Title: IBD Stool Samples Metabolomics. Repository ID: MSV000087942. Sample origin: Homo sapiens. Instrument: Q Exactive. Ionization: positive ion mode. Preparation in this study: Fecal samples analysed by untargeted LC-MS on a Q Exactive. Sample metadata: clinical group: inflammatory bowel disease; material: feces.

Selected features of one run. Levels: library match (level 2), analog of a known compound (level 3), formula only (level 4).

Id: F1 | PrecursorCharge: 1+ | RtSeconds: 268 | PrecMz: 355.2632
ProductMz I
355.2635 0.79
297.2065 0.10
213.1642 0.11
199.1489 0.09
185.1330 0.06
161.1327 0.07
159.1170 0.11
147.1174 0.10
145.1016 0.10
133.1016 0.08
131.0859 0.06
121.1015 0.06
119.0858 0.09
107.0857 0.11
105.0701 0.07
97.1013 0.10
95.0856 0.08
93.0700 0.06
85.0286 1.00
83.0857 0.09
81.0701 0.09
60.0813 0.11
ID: The ion is C24H35O2+. Class: Steroids and steroid derivatives. Possibly formed in the source.
Assigned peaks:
81.0701: C6H9+
83.0857: C6H11+
85.0286: C4H5O2+
93.0700: C7H9+
95.0856: C7H11+
97.1013: C7H13+
105.0701: C8H9+
107.0857: C8H11+
119.0858: C9H11+
121.1015: C9H13+
131.0859: C10H11+
133.1016: C10H13+
145.1016: C11H13+
147.1174: C11H15+
159.1170: C12H15+
161.1327: C12H17+
185.1330: C14H17+
199.1489: C15H19+
213.1642: C16H21+
355.2635: precursor

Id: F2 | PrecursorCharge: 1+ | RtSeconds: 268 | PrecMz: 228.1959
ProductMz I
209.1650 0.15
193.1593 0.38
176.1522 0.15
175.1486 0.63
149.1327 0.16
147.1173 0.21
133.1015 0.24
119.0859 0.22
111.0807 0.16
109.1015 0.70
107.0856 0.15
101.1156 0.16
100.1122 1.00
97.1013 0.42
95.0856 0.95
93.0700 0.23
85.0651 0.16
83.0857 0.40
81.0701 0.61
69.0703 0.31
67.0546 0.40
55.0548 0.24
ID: The ion is C13H26NO2+.
Assigned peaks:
55.0548: C4H7+
67.0546: C5H7+
69.0703: C5H9+
81.0701: C6H9+
83.0857: C6H11+
85.0651: C5H9O+
93.0700: C7H9+
95.0856: C7H11+
97.1013: C7H13+
100.1122: C6H14N+
107.0856: C8H11+
109.1015: C8H13+
111.0807: C7H11O+
119.0859: C9H11+
133.1015: C10H13+
147.1173: C11H15+
149.1327: C11H17+
175.1486: C13H19+
193.1593: C13H21O+

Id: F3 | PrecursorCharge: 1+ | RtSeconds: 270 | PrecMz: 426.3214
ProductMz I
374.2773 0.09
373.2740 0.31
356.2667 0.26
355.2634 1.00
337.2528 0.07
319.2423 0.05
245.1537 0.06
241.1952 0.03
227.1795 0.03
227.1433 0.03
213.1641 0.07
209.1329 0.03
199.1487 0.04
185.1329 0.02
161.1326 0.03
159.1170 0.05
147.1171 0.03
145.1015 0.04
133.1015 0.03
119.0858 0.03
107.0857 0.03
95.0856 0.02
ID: Neutral formula C24H40O5 ([M+NH4]+); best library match cholic acid, SMILES CC(CCC(=O)O)C1CCC2C3C(O)CC4CC(O)CCC4(C)C3CC(O)C12C.
Assigned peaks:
95.0856: C7H11+
107.0857: C8H11+
119.0858: C9H11+
133.1015: C10H13+
145.1015: C11H13+
147.1171: C11H15+
159.1170: C12H15+
161.1326: C12H17+
185.1329: C14H17+
199.1487: C15H19+
209.1329: C16H17+
213.1641: C16H21+
227.1433: C16H19O+
227.1795: C17H23+
337.2528: C24H33O+
355.2634: C24H35O2+
373.2740: C24H37O3+

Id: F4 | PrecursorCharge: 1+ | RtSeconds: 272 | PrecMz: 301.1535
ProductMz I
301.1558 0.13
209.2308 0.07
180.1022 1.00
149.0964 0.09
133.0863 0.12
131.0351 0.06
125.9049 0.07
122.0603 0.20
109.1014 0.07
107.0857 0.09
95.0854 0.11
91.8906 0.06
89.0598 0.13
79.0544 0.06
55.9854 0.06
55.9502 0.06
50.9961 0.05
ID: The ion is C17H21N2O3+.
Assigned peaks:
79.0544: C6H7+
95.0854: C7H11+
107.0857: C8H11+
109.1014: C8H13+
122.0603: C7H8NO+
149.0964: C10H13O+
180.1022: C10H14NO2+
301.1558: precursor

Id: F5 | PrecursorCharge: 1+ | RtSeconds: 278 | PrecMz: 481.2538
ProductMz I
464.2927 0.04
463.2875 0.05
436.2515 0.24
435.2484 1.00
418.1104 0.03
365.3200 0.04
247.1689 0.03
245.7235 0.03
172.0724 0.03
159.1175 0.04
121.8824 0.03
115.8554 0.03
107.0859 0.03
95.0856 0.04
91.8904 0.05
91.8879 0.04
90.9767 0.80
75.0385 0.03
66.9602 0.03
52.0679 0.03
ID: No annotation.

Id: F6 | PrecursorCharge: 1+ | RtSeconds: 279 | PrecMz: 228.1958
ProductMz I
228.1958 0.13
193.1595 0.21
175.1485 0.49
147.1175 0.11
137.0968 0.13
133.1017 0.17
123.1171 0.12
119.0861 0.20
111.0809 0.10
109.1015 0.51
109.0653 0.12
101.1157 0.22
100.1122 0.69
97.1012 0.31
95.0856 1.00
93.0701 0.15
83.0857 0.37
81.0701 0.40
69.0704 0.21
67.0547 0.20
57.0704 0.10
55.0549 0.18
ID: The ion is C13H26NO2+.
Assigned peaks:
55.0549: C4H7+
57.0704: C4H9+
67.0547: C5H7+
69.0704: C5H9+
81.0701: C6H9+
83.0857: C6H11+
93.0701: C7H9+
95.0856: C7H11+
97.1012: C7H13+
100.1122: C6H14N+
109.0653: C7H9O+
109.1015: C8H13+
111.0809: C7H11O+
119.0861: C9H11+
123.1171: C9H15+
133.1017: C10H13+
147.1175: C11H15+
175.1485: C13H19+
193.1595: C13H21O+
228.1958: precursor

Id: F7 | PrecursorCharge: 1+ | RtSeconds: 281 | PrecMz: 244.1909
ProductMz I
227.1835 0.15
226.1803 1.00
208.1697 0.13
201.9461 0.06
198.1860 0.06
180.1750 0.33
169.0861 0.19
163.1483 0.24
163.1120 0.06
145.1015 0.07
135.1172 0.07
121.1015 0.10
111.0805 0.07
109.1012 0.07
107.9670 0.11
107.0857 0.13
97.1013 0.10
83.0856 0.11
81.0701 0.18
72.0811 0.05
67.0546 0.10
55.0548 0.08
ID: Ion C13H26NO3+, likely [M+H]+ of C13H25NO3; structure open. Class: Fatty Acyls.
Assigned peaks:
55.0548: C4H7+
67.0546: C5H7+
72.0811: C4H10N+
81.0701: C6H9+
83.0856: C6H11+
97.1013: C7H13+
107.0857: C8H11+
109.1012: C8H13+
111.0805: C7H11O+
121.1015: C9H13+
135.1172: C10H15+
145.1015: C11H13+
163.1120: C11H15O+
163.1483: C12H19+
180.1750: C12H22N+
198.1860: C12H24NO+
208.1697: C13H22NO+
226.1803: C13H24NO2+
Candidates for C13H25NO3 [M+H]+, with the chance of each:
0.21 13-amino-13-oxotridecanoic acid, NC(=O)CCCCCCCCCCCC(=O)O (in silico)
0.79 not listed

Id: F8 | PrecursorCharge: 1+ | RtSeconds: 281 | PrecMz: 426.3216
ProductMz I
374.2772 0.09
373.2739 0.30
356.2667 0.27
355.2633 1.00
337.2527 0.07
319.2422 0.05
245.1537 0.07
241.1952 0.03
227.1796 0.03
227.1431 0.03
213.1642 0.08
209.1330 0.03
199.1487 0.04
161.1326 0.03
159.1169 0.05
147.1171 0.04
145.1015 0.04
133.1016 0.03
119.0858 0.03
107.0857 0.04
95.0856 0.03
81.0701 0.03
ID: Putatively cholic acid (C24H40O5, [M+NH4]+): CC(CCC(=O)O)C1CCC2C3C(O)CC4CC(O)CCC4(C)C3CC(O)C12C.
Assigned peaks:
81.0701: C6H9+
95.0856: C7H11+
107.0857: C8H11+
119.0858: C9H11+
133.1016: C10H13+
145.1015: C11H13+
147.1171: C11H15+
159.1169: C12H15+
161.1326: C12H17+
199.1487: C15H19+
209.1330: C16H17+
213.1642: C16H21+
227.1431: C16H19O+
227.1796: C17H23+
337.2527: C24H33O+
355.2633: C24H35O2+
373.2739: C24H37O3+

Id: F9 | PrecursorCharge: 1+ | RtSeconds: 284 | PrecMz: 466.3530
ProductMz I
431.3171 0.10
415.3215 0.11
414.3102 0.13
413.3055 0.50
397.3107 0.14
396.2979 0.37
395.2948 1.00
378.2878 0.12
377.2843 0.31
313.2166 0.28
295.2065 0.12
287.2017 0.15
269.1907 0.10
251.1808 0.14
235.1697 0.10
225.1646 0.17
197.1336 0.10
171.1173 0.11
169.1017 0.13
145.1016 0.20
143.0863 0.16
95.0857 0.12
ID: Ion C27H48NO5+, likely [M+NH4]+ of C27H44O5; structure open.
Assigned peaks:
95.0857: C7H11+
143.0863: C11H11+
145.1016: C11H13+
169.1017: C13H13+
171.1173: C13H15+
197.1336: C15H17+
225.1646: C17H21+
235.1697: C15H23O2+
251.1808: C19H23+
377.2843: C27H37O+
395.2948: C27H39O2+
413.3055: C27H41O3+
431.3171: C27H43O4+
Candidates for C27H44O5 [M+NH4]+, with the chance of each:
0.15 3alpha,12alpha-Dihydroxy-7-oxo-5beta-cholestan-26-oic acid, CC(CCCC(C)C1CCC2C3C(=O)CC4CC(O)CCC4(C)C3CC(O)C12C)C(=O)O
0.04 CC1(C)CCC(C(C)(O)C2CCC3(O)C4=CCC5CC(O)C(O)CC5(C)C4CCC23C)O1
0.81 not listed

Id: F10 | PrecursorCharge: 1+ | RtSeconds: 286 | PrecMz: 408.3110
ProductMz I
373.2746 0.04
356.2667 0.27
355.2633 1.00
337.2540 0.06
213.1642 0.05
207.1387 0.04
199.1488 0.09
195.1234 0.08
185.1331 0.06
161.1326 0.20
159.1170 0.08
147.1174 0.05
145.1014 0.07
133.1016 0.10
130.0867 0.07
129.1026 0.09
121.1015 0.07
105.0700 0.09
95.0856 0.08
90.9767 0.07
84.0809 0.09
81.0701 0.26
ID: The ion is C24H42NO4+.
Assigned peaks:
81.0701: C6H9+
95.0856: C7H11+
105.0700: C8H9+
121.1015: C9H13+
133.1016: C10H13+
145.1014: C11H13+
147.1174: C11H15+
159.1170: C12H15+
161.1326: C12H17+
185.1331: C14H17+
199.1488: C15H19+
207.1387: C13H19O2+
213.1642: C16H21+
337.2540: C24H33O+
355.2633: C24H35O2+
373.2746: C24H37O3+

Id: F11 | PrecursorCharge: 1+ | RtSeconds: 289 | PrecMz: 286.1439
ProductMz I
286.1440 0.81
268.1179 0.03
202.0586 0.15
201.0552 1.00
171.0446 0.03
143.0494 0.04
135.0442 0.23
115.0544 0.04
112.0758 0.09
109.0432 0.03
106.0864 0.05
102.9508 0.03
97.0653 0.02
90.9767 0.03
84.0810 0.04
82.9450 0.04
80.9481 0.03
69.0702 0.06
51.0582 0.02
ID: [M+H]+ of C17H19NO3. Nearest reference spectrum Piperine, O=C(C=CC=Cc1ccc2c(c1)OCO2)N1CCCCC1; the fit is partial, so an isomer is as likely.
Assigned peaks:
84.0810: C5H10N+
112.0758: C6H10NO+
115.0544: C9H7+
135.0442: C8H7O2+
143.0494: C10H7O+
171.0446: C11H7O2+
201.0552: C12H9O3+
286.1440: precursor

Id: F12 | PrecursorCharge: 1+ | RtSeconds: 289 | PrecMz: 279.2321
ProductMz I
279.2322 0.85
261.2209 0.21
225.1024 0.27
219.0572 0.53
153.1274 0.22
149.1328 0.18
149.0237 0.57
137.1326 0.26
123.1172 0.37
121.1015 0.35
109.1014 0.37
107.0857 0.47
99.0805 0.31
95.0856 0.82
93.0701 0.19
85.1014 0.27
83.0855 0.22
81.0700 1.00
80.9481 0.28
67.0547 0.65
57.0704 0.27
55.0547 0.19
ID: The ion is C18H31O2+. Class: Fatty Acyls.
Assigned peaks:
55.0547: C4H7+
57.0704: C4H9+
67.0547: C5H7+
81.0700: C6H9+
83.0855: C6H11+
85.1014: C6H13+
93.0701: C7H9+
95.0856: C7H11+
99.0805: C6H11O+
107.0857: C8H11+
109.1014: C8H13+
121.1015: C9H13+
123.1172: C9H15+
137.1326: C10H17+
149.1328: C11H17+
153.1274: C10H17O+
261.2209: C18H29O+
279.2322: precursor

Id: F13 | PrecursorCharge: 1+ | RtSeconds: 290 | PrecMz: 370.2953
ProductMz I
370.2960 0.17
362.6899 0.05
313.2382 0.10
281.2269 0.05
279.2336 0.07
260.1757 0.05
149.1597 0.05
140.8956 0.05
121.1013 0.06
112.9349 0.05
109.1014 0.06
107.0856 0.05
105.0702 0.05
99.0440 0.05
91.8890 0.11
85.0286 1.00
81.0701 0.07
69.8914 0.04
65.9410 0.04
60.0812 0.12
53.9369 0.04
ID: The ion is C21H40NO4+.
Assigned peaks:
60.0812: C3H10N+
81.0701: C6H9+
85.0286: C4H5O2+
99.0440: C5H7O2+
105.0702: C8H9+
107.0856: C8H11+
109.1014: C8H13+
121.1013: C9H13+
281.2269: C21H29+
313.2382: C18H33O4+
370.2960: precursor

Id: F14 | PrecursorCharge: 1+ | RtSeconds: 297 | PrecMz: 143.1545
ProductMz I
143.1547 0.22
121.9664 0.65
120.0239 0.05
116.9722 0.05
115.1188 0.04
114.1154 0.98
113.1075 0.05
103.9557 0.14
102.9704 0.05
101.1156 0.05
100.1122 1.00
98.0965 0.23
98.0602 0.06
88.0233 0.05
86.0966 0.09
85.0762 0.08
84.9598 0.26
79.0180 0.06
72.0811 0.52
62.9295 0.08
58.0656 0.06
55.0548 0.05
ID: The ion is C8H19N2+.
Assigned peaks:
55.0548: C4H7+
58.0656: C3H8N+
72.0811: C4H10N+
85.0762: C4H9N2+
86.0966: C5H12N+
98.0965: C6H12N+
100.1122: C6H14N+
113.1075: C6H13N2+
143.1547: precursor

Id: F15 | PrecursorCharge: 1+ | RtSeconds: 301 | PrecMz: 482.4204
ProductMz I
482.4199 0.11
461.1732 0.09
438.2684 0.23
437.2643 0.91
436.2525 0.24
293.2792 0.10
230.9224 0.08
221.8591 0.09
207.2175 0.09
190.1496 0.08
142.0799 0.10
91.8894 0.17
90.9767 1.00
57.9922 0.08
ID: No confident match or formula.

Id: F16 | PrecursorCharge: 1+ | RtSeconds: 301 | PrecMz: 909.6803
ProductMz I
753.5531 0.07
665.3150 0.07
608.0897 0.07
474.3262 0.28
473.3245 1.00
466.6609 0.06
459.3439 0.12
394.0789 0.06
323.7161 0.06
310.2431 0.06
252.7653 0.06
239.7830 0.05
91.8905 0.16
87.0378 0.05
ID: No annotation.

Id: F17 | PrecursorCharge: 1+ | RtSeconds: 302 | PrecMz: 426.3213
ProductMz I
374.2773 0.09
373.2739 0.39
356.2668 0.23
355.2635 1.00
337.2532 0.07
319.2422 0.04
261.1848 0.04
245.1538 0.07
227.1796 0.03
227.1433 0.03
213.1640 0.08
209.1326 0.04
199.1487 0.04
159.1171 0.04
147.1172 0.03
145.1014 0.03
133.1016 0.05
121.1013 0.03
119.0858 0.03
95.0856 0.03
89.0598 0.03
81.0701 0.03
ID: Neutral formula C24H40O5 ([M+NH4]+); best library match cholic acid, SMILES CC(CCC(=O)O)C1CCC2C3C(O)CC4CC(O)CCC4(C)C3CC(O)C12C.
Assigned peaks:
81.0701: C6H9+
95.0856: C7H11+
119.0858: C9H11+
121.1013: C9H13+
133.1016: C10H13+
145.1014: C11H13+
147.1172: C11H15+
159.1171: C12H15+
199.1487: C15H19+
209.1326: C16H17+
213.1640: C16H21+
227.1433: C16H19O+
227.1796: C17H23+
337.2532: C24H33O+
355.2635: C24H35O2+
373.2739: C24H37O3+

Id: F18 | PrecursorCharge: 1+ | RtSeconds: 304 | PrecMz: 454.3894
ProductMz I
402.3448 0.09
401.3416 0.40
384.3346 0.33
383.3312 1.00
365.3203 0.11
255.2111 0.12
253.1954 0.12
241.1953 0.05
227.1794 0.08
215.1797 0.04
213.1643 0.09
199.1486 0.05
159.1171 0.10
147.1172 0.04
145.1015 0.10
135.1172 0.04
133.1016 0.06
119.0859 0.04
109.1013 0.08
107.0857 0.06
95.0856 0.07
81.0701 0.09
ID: [M+NH4]+ of C27H48O4: 5beta-cholestane-3alpha,7alpha,12alpha,26-tetrol, CC(CO)CCCC(C)C1CCC2C3C(O)CC4CC(O)CCC4(C)C3CC(O)C12C, or an isomer much like it.
Assigned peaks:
81.0701: C6H9+
95.0856: C7H11+
107.0857: C8H11+
109.1013: C8H13+
119.0859: C9H11+
133.1016: C10H13+
135.1172: C10H15+
145.1015: C11H13+
147.1172: C11H15+
159.1171: C12H15+
199.1486: C15H19+
213.1643: C16H21+
215.1797: C16H23+
227.1794: C17H23+
241.1953: C18H25+
365.3203: C27H41+
383.3312: C27H43O+
401.3416: C27H45O2+
Candidates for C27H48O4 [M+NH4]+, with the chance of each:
0.42 5beta-cholestane-3alpha,7alpha,12alpha,26-tetrol, CC(CO)CCCC(C)C1CCC2C3C(O)CC4CC(O)CCC4(C)C3CC(O)C12C
0.05 5beta-Cholestane-3alpha,7alpha,12alpha,23-tetrol, CC(C)CC(O)CC(C)C1CCC2C3C(O)CC4CC(O)CCC4(C)C3CC(O)C12C
0.04 Cholestane-3,7,12,25-tetrol, CC(CCCC(C)(C)O)C1CCC2C3C(O)CC4CC(O)CCC4(C)C3CC(O)C12C
0.04 5alpha-Cholestane-3alpha,7alpha,16alpha,26-tetrol, CC(CO)CCCC(C)C1C(O)CC2C3C(O)CC4CC(O)CCC4(C)C3CCC21C
0.03 5beta-cholestane-3alpha,7alpha,12alpha,24-tetrol, CC(C)C(O)CCC(C)C1CCC2C3C(O)CC4CC(O)CCC4(C)C3CC(O)C12C
0.42 not listed

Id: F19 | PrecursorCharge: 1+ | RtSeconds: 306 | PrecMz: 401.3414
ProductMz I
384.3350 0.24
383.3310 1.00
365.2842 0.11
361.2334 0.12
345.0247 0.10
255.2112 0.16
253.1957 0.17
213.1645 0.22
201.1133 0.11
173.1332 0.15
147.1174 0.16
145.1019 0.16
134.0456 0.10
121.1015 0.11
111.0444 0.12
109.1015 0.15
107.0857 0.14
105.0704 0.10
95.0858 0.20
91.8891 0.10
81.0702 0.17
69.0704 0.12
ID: The ion is C27H45O2+.
Assigned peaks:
69.0704: C5H9+
81.0702: C6H9+
95.0858: C7H11+
105.0704: C8H9+
107.0857: C8H11+
109.1015: C8H13+
111.0444: C6H7O2+
121.1015: C9H13+
145.1019: C11H13+
147.1174: C11H15+
173.1332: C13H17+
213.1645: C16H21+
255.2112: C19H27+
383.3310: C27H43O+

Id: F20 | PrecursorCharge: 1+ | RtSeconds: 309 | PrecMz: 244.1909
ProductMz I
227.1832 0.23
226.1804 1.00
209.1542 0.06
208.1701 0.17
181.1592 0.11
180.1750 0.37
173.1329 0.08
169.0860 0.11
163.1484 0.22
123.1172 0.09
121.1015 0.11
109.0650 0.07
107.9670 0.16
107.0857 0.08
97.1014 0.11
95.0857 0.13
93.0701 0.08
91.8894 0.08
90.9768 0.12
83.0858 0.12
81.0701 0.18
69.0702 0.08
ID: Ion C13H26NO3+, likely [M+H]+ of C13H25NO3; structure open.
Assigned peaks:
69.0702: C5H9+
81.0701: C6H9+
83.0858: C6H11+
93.0701: C7H9+
95.0857: C7H11+
97.1014: C7H13+
107.0857: C8H11+
109.0650: C7H9O+
121.1015: C9H13+
123.1172: C9H15+
163.1484: C12H19+
173.1329: C13H17+
180.1750: C12H22N+
181.1592: C12H21O+
208.1701: C13H22NO+
209.1542: C13H21O2+
226.1804: C13H24NO2+
Candidates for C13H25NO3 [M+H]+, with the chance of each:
0.21 13-amino-13-oxotridecanoic acid, NC(=O)CCCCCCCCCCCC(=O)O (in silico)
0.79 not listed
